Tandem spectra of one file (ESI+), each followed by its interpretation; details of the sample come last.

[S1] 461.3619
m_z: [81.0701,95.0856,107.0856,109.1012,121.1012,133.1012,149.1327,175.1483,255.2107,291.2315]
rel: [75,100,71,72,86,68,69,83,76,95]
ion: ["C6H9+","C7H11+","C8H11+","C8H13+",null,null,"C11H17+","C13H19+","C19H27+","C19H31O2+"]
What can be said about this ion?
Level 4: C29H49O4+. It comes off at 270 s.

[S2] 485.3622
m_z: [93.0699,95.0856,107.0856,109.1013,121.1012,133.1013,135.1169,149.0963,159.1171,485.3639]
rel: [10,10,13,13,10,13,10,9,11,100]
ion: ["C7H9+","C7H11+","C8H11+","C8H13+",null,null,null,"C10H13O+",null,"C31H49O4+ precursor"]
Annotation?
The ion is C31H49O4+. It comes off at 273 s.

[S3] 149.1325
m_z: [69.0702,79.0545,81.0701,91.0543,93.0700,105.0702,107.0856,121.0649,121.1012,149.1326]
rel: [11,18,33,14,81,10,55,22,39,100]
ion: ["C5H9+","C6H7+","C6H9+","C7H7+","C7H9+","C8H9+","C8H11+",null,null,"C11H17+ precursor"]
What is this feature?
The ion is C11H17+. Co-elutes with S1, which gives this ion as a fragment: possibly formed in the source. It comes off at 274 s.

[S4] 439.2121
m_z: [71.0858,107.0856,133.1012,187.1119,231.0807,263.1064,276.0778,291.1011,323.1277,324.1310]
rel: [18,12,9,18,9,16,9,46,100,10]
ion: ["C5H11+","C8H11+",null,"C13H15O+","C17H11O+","C18H15O2+",null,"C19H15O3+","C20H19O4+",null]
Best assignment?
Ion formula probably C26H31O6+. It comes off at 273 s.

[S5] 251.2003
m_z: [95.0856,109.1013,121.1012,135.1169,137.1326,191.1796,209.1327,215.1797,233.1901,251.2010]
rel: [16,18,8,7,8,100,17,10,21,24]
ion: ["C7H11+","C8H13+",null,null,"C10H17+","C14H23+",null,"C16H23+","C16H25O+","C16H27O2+ precursor"]
Annotation?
Neutral formula C16H26O2 ([M+H]+); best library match Sclareolide, SMILES CC1(C)CCCC2(C)C1CCC1(C)OC(=O)CC12. Compound class: Organoheterocyclic compounds / Naphthofurans. It comes off at 272 s.

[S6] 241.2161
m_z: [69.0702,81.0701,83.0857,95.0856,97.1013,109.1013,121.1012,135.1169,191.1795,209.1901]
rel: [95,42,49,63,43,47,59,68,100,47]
ion: ["C5H9+","C6H9+","C6H11+","C7H11+","C7H13+","C8H13+",null,null,"C14H23+","C14H25O+"]
What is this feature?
Ion C15H29O2+, likely [M+H]+ of C15H28O2; structure open. Likely class: Fatty Acyls. It comes off at 269 s.

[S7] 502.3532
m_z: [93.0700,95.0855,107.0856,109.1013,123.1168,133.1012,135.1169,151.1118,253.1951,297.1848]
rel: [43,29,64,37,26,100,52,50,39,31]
ion: ["C7H9+","C7H11+","C8H11+","C8H13+",null,null,null,"C10H15O+","C19H25+","C20H25O2+"]
Identity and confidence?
Ion C30H48NO5+, likely [M+NH4]+ of C30H44O5; structure open. It comes off at 276 s.

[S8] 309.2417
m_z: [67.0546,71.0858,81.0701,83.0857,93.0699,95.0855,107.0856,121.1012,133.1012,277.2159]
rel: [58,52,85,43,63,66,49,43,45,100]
ion: ["C5H7+","C5H11+","C6H9+","C6H11+","C7H9+","C7H11+","C8H11+",null,null,"C18H29O2+"]
What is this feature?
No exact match. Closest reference: FA 18:3;O ([M+H]+ 295.2268), shifted by +14.0157 (+CH2). 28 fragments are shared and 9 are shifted. Ion C19H33O3+, neutral C19H32O3. Probably one more CH2 (methylated form or homolog); the site is not known. The link is tentative. It comes off at 273 s.

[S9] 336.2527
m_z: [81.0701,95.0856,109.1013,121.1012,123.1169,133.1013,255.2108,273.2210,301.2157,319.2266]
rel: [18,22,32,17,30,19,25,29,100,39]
ion: ["C6H9+","C7H11+","C8H13+",null,null,null,"C19H27+","C19H29O+","C20H29O2+","C20H31O3+"]
Annotation?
The ion is C20H34NO3+. It comes off at 273 s.

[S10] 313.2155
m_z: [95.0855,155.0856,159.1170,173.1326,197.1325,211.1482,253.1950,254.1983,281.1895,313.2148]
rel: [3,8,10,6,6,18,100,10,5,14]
ion: [null,"C12H11+",null,null,"C15H17+","C16H19+","C19H25+",null,"C20H25O+","C21H29O2+ precursor"]
What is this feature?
The ion is C21H29O2+. Likely class: Prenol lipids. It comes off at 276 s.

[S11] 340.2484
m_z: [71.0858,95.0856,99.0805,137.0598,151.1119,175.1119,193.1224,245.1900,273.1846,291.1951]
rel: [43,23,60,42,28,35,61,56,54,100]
ion: ["C5H11+","C7H11+","C6H11O+","C8H9O2+","C10H15O+","C12H15O+","C12H17O2+","C17H25O+","C18H25O2+","C18H27O3+"]
What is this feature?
The ion is C19H34NO4+. Likely class: Fatty Acyls. It comes off at 276 s.

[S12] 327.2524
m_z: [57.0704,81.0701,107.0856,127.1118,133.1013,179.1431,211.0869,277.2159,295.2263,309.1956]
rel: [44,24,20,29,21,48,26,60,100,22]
ion: ["C4H9+","C6H9+","C8H11+",null,null,"C12H19O+",null,"C18H29O2+","C18H31O3+",null]
What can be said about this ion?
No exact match. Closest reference: FA 18:1;O methyl ester ([M+H-H2O]+ 295.2632), shifted by +31.9898 (+O2). (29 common, 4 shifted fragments) That gives C19H35O4+. Treat the relationship as a lead only. It comes off at 270 s.

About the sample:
Source given for the study: environmental samples
Mass spectrometer: Q Exactive
Preparation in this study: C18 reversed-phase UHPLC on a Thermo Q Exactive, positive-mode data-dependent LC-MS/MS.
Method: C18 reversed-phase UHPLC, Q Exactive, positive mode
Project: EMP 500 Metabolomics
Keywords: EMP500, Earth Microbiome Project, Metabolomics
